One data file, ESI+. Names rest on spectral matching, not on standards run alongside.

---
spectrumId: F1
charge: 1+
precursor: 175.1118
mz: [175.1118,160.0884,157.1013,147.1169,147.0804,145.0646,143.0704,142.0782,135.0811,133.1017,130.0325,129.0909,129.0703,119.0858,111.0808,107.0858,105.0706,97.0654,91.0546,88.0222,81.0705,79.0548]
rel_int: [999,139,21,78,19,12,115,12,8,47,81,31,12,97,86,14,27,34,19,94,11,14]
ion: ["precursor","C11H12O+•","C12H13+ loss of H2O","C11H15+ loss of CO","C10H11O+ loss of C2H4","C10H9O+ loss of C2H6",null,null,"C9H11O+ loss of C3H4","C10H13+ loss of C2H2O",null,null,"C10H9+ loss of C2H6O","C9H11+ loss of C3H4O","C7H11O+ loss of C5H4","C8H11+ loss of C4H4O","C8H9+ loss of C4H6O","C6H9O+ loss of C6H6","C7H7+ loss of C5H8O",null,"C6H9+ loss of C6H6O","C6H7+ loss of C6H8O"]
Call: The ion is C12H15O+. Eluted at 7.0 min.
Possible structures for C12H16O2 [M+H-H2O]+ (probability): Thymol acetate, CC(=O)Oc1cc(C)ccc1C(C)C (39%) | none of these (61%)

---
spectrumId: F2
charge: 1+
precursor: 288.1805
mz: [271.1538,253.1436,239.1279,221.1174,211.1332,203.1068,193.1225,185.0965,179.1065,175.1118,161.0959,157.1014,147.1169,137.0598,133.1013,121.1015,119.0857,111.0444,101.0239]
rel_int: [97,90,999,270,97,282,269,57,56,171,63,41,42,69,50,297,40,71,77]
ion: ["C14H23O5+ loss of NH3","C14H21O4+ loss of H2O + NH3","C13H19O4+ loss of CH7NO","C13H17O3+ loss of CH9NO2","C12H19O3+ loss of C2H7NO2","C13H15O2+ loss of CH11NO3","C12H17O2+ loss of C2H9NO3","C13H13O+ loss of CH13NO4","C11H15O2+ loss of C3H11NO3","C12H15O+ loss of C2H11NO4","C11H13O+ loss of C3H13NO4","C12H13+ loss of C2H13NO5","C11H15+ loss of C3H11NO5","C8H9O2+ loss of C6H17NO3","C10H13+ loss of C4H13NO5","C9H13+ loss of C5H13NO5","C9H11+ loss of C5H15NO5","C6H7O2+ loss of C8H19NO3","C4H5O3+ loss of C10H21NO2"]
Call: The ion is C14H26NO5+. Eluted at 7.0 min.

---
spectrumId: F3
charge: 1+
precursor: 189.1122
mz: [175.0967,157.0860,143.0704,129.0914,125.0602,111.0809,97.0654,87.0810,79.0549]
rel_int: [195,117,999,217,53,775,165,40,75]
ion: ["C8H15O4+ loss of CH2","C8H13O3+ loss of CH4O","C7H11O3+ loss of C2H6O","C7H13O2+ loss of C2H4O2","C7H9O2+ loss of C2H8O2","C7H11O+ loss of C2H6O3","C6H9O+ loss of C3H8O3","C5H11O+ loss of C4H6O3","C6H7+ loss of C3H10O4"]
Call: Likely formula C9H16O4 ([M+H]+, ion C9H17O4+). Eluted at 7.0 min.

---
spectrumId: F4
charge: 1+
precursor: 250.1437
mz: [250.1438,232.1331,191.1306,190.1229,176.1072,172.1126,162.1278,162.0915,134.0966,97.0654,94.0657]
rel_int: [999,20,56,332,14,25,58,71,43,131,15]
ion: ["precursor","C14H18NO2+ loss of H2O","C12H17NO+•","C12H16NO+ loss of C2H4O2","C11H14NO+ loss of C3H6O2","C12H14N+ loss of C2H6O3","C11H16N+ loss of C3H4O3","C10H12NO+ loss of C4H8O2","C9H12N+ loss of C5H8O3","C6H9O+ loss of C8H11NO2","C6H8N+ loss of C8H12O3"]
Call: The ion is C14H20NO3+. Eluted at 7.1 min.

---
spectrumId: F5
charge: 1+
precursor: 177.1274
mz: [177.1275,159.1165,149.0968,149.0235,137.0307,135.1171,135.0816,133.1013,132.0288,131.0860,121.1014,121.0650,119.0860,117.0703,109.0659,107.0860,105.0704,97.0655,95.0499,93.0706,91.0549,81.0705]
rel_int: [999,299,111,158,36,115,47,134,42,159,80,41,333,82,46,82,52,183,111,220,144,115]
ion: ["precursor","C12H15+ loss of H2O","C10H13O+ loss of C2H4",null,null,"C10H15+ loss of C2H2O","C9H11O+ loss of C3H6","C10H13+ loss of C2H4O",null,"C10H11+ loss of C2H6O","C9H13+ loss of C3H4O","C8H9O+ loss of C4H8","C9H11+ loss of C3H6O","C9H9+ loss of C3H8O","C7H9O+ loss of C5H8","C8H11+ loss of C4H6O","C8H9+ loss of C4H8O","C6H9O+ loss of C6H8","C6H7O+ loss of C6H10","C7H9+ loss of C5H8O","C7H7+ loss of C5H10O","C6H9+ loss of C6H8O"]
Call: The ion is C12H17O+. Eluted at 7.1 min.

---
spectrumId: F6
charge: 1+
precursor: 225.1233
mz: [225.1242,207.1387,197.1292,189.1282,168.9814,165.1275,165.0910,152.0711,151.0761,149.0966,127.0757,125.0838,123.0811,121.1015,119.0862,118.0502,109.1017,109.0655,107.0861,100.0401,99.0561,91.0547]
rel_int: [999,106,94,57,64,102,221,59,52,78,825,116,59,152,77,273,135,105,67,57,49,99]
ion: ["precursor",null,"C10H17N2O2+ loss of CO",null,null,null,"C10H13O2+ loss of CH4N2O","C8H10NO2+ loss of C3H7NO","C9H11O2+ loss of C2H6N2O","C10H13O+ loss of CH4N2O2","C7H11O2+ loss of C4H6N2O",null,"C8H11O+ loss of C3H6N2O2","C9H13+ loss of C2H4N2O3","C9H11+ loss of C2H6N2O3","C4H8NO3+ loss of C7H9N","C8H13+ loss of C3H4N2O3","C7H9O+ loss of C4H8N2O2","C8H11+ loss of C3H6N2O3","C4H6NO2+ loss of C7H11NO","C4H7N2O+ loss of C7H10O2","C7H7+ loss of C4H10N2O3"]
Call: Likely formula C11H16N2O3 ([M+H]+, ion C11H17N2O3+). Eluted at 7.1 min.
Possible structures for C11H16N2O3 [M+H]+ (probability): Butalbital, C=CCC1(CC(C)C)C(=O)NC(=O)NC1=O (25%) | Vinbarbital, CCC=C(C)C1(CC)C(=O)NC(=O)NC1=O (7%) | Talbutal, C=CCC1(C(C)CC)C(=O)NC(=O)NC1=O (4%) | none of these (64%)

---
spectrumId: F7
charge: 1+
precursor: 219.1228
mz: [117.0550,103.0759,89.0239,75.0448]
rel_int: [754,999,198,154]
ion: ["C5H9O3+ loss of C5H10O2","C5H11O2+ loss of C5H8O3","C3H5O3+ loss of C7H14O2","C3H7O2+ loss of C7H12O3"]
Call: Likely formula C10H18O5 ([M+H]+, ion C10H19O5+). Eluted at 7.3 min.
Possible structures for C10H18O5 [M+H]+ (probability): diethyl 2-ethoxy-2-methylpropanedioate, CCOC(=O)C(C)(OCC)C(=O)OCC (8%) | ethyl 4,4-diethoxy-2-oxobutanoate, CCOC(=O)C(=O)CC(OCC)OCC (7%) | ethyl 4,4-diethoxy-3-oxobutanoate, CCOC(=O)CC(=O)C(OCC)OCC (4%) | none of these (81%)

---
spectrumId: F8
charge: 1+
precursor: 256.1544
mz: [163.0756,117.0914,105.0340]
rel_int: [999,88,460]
ion: ["C10H11O2+ loss of C3H11NO2","C6H13O2+ loss of C7H9NO2","C7H5O+ loss of C6H17NO3"]
Call: The ion is C13H22NO4+. Eluted at 7.5 min.

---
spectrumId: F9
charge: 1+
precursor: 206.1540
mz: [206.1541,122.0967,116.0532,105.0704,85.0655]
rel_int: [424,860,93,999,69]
ion: ["precursor","C8H12N+ loss of C5H8O",null,"C8H9+ loss of C5H11NO","C5H9O+ loss of C8H11N"]
Call: Likely formula C13H19NO ([M+H]+, ion C13H20NO+). Class: Fatty Acyls. Eluted at 7.7 min.
Possible structures for C13H19NO [M+H]+ (probability): N-(2-phenylethyl)pentanamide, CCCCC(=O)NCCc1ccccc1 (19%) | 3-methyl-n-(2-phenylethyl)butanamide, CC(C)CC(=O)NCCc1ccccc1 (19%) | 2-Methylbutyric acid 2-phenylethylamide, CCC(C)C(=O)NCCc1ccccc1 (3%) | none of these (59%)

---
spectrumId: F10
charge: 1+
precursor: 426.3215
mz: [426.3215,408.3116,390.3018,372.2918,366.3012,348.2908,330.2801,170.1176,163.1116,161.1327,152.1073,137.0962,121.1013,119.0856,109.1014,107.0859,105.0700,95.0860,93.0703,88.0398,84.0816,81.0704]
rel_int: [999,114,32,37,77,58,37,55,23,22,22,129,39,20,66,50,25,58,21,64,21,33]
ion: ["precursor","C24H42NO4+ loss of H2O","C24H40NO3+ loss of 2 H2O","C24H38NO2+ loss of 3 H2O","C22H40NO3+ loss of C2H4O2","C22H38NO2+ loss of C2H6O3","C22H36NO+ loss of C2H8O4","C9H16NO2+","C11H15O+","C12H17+","C9H14NO+","C9H13O+","C9H13+","C9H11+","C8H13+","C8H11+","C8H9+","C7H11+","C7H9+","C3H6NO2+","C5H10N+","C6H9+"]
Call: Likely formula C24H43NO5 ([M+H]+, ion C24H44NO5+). Eluted at 7.9 min.

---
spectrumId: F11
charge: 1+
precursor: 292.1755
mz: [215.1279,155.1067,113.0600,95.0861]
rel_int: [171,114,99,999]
ion: ["C11H19O4+ loss of C2H7NO2","C9H15O2+ loss of C4H11NO4","C6H9O2+ loss of C7H17NO4","C7H11+ loss of C6H15NO6"]
Call: The ion is C13H26NO6+. Eluted at 7.9 min.

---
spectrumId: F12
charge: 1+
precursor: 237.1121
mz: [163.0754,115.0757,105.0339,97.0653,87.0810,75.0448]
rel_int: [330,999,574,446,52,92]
ion: ["C10H11O2+ loss of C3H6O2","C6H11O2+ loss of C7H6O2","C7H5O+ loss of C6H12O3","C6H9O+ loss of C7H8O3","C5H11O+ loss of C8H6O3","C3H7O2+ loss of C10H10O2"]
Call: Likely formula C13H16O4 ([M+H]+, ion C13H17O4+). Eluted at 7.9 min.

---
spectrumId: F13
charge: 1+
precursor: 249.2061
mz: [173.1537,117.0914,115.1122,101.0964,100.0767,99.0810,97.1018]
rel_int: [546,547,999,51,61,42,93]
ion: ["C10H21O2+ loss of C3H8O2","C6H13O2+ loss of C7H16O2","C7H15O+ loss of C6H14O3","C6H13O+ loss of C7H16O3",null,"C6H11O+ loss of C7H18O3","C7H13+ loss of C6H16O4"]
Call: The ion is C13H29O4+. Eluted at 8.0 min.

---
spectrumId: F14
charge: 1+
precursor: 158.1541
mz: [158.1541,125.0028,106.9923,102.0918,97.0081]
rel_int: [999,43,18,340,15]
ion: ["precursor",null,null,"C5H12NO+ loss of C4H8",null]
Call: Likely formula C9H19NO ([M+H]+, ion C9H20NO+). Eluted at 8.1 min.

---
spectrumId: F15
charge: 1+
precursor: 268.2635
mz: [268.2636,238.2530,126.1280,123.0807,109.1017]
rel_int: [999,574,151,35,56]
ion: ["precursor","C16H32N+ loss of CH2O","C8H16N+ loss of C9H18O","C8H11O+ loss of C9H23N","C8H13+ loss of C9H21NO"]
Call: The ion is C17H34NO+. Eluted at 8.4 min.

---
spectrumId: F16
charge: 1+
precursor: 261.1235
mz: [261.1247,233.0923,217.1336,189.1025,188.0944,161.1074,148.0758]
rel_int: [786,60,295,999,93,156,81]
ion: ["precursor","C12H13N2O3+ loss of C2H4","C13H17N2O+ loss of CO2","C11H13N2O+ loss of C3H4O2",null,"C10H13N2+ loss of C4H4O3","C9H10NO+ loss of C5H7NO2"]
Call: Likely formula C14H16N2O3 ([M+H]+, ion C14H17N2O3+). Class: Azoles. Eluted at 8.4 min.

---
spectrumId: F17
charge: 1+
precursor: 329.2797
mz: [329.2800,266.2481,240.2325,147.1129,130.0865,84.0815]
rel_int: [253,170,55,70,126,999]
ion: ["precursor","C17H32NO+ loss of CH5NO2",null,"C6H15N2O2+ loss of C12H22O","C6H12NO2+ loss of C12H25NO","C5H10N+"]
Call: Lauroyl Lysine, C18H36N2O3, [M+H]+, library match (level 2). SMILES CCCCCCCCCCCC(=O)NCCCCC(N)C(=O)O Chain isomers are possible. Eluted at 8.5 min.

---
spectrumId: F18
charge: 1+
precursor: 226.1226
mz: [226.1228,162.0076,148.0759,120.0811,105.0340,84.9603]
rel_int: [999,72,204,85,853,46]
ion: ["precursor",null,"C9H10NO+ loss of C6H6","C8H10N+ loss of C7H6O","C7H5O+ loss of C8H11N",null]
Call: Likely formula C15H15NO ([M+H]+, ion C15H16NO+). Eluted at 8.9 min.

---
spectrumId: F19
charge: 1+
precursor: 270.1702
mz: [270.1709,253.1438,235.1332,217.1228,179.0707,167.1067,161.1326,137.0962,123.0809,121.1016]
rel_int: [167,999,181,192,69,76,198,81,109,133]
ion: ["precursor","C14H21O4+ loss of NH3","C14H19O3+ loss of H2O + NH3","C14H17O2+ loss of 2 H2O + NH3",null,"C10H15O2+ loss of C4H9NO2","C12H17+ loss of C2H7NO4","C9H13O+ loss of C5H11NO3","C8H11O+ loss of C6H13NO3","C9H13+ loss of C5H11NO4"]
Call: Likely formula C14H20O4 ([M+NH4]+, ion C14H24NO4+). Eluted at 8.9 min.
Possible structures for C14H20O4 [M+NH4]+ (probability): CC1CCC2CC(=O)OC3OC4(C)CCC1C23O4 (13%) | Talaperoxide d, CC1(C)CCC(=O)C2(C)OOC3CC12CCC3=O (3%) | none of these (84%)

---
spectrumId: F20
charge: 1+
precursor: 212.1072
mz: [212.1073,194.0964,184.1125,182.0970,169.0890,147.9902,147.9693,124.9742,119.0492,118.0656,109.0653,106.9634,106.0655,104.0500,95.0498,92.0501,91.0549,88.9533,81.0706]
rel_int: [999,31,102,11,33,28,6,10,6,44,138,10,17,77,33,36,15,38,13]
ion: ["precursor","C14H12N+ loss of H2O","C13H14N+ loss of CO","C13H12N+ loss of CH2O","C12H11N+•",null,null,null,"C8H7O+ loss of C6H7N","C8H8N+ loss of C6H6O","C7H9O+ loss of C7H5N",null,"C7H8N+ loss of C7H6O","C7H6N+ loss of C7H8O","C6H7O+ loss of C8H7N","C6H6N+ loss of C8H8O","C7H7+ loss of C7H7NO",null,"C6H9+ loss of C8H5NO"]
Call: Likely formula C14H13NO ([M+H]+, ion C14H14NO+). Eluted at 8.9 min.

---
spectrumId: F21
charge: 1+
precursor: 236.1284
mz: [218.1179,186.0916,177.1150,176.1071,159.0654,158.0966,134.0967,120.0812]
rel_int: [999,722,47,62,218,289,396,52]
ion: ["C13H16NO2+ loss of H2O","C12H12NO+ loss of CH6O2",null,"C11H14NO+ loss of C2H4O2",null,"C11H12N+ loss of C2H6O3","C9H12N+ loss of C4H6O3","C8H10N+ loss of C5H8O3"]
Call: Likely formula C13H17NO3 ([M+H]+, ion C13H18NO3+). Eluted at 9.1 min.

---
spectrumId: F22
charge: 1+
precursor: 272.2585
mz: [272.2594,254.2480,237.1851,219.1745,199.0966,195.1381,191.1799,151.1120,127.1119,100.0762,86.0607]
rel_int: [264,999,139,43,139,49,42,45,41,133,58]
ion: ["precursor","C16H32NO+ loss of H2O",null,null,null,null,"C14H23+ loss of C2H11NO2",null,"C8H15O+ loss of C8H19NO","C5H10NO+ loss of C11H24O","C4H8NO+ loss of C12H26O"]
Call: Likely formula C16H33NO2 ([M+H]+, ion C16H34NO2+). Eluted at 9.1 min.

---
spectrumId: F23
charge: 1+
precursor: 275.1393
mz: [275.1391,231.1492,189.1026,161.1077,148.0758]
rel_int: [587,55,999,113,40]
ion: ["precursor","C14H19N2O+ loss of CO2","C11H13N2O+ loss of C4H6O2","C10H13N2+ loss of C5H6O3","C9H10NO+ loss of C6H9NO2"]
Call: The ion is C15H19N2O3+. Eluted at 9.3 min.

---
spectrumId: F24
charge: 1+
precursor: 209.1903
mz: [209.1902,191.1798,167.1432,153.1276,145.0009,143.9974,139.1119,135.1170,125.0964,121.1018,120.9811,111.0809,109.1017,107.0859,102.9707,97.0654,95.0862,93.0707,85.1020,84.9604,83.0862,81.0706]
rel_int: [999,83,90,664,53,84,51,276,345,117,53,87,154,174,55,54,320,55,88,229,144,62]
ion: ["precursor","C14H23+ loss of H2O","C11H19O+ loss of C3H6","C10H17O+ loss of C4H8",null,null,"C9H15O+ loss of C5H10","C10H15+ loss of C4H10O","C8H13O+ loss of C6H12","C9H13+ loss of C5H12O",null,"C7H11O+ loss of C7H14","C8H13+ loss of C6H12O","C8H11+ loss of C6H14O",null,"C6H9O+ loss of C8H16","C7H11+ loss of C7H14O","C7H9+ loss of C7H16O","C6H13+ loss of C8H12O",null,"C6H11+ loss of C8H14O","C6H9+ loss of C8H16O"]
Call: The ion is C14H25O+. Eluted at 9.4 min.

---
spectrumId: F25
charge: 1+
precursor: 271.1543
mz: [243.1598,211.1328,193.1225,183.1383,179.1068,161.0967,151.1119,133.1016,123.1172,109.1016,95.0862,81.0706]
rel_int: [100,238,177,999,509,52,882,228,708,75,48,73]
ion: ["C13H23O4+ loss of CO","C12H19O3+ loss of C2H4O2","C12H17O2+ loss of C2H6O3","C11H19O2+ loss of C3H4O3","C11H15O2+ loss of C3H8O3","C11H13O+ loss of C3H10O4","C10H15O+ loss of C4H8O4","C10H13+ loss of C4H10O5","C9H15+ loss of C5H8O5","C8H13+ loss of C6H10O5","C7H11+ loss of C7H12O5","C6H9+ loss of C8H14O5"]
Call: Likely formula C14H22O5 ([M+H]+, ion C14H23O5+). Eluted at 9.4 min.

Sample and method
Source given for the study: environmental samples
Mass spectrometer: Q Exactive
Material: seawater dissolved organic matter
Method: acidic mobile phase
Setting: surface seawater, pier
Data set: 2D-DOM I
MassIVE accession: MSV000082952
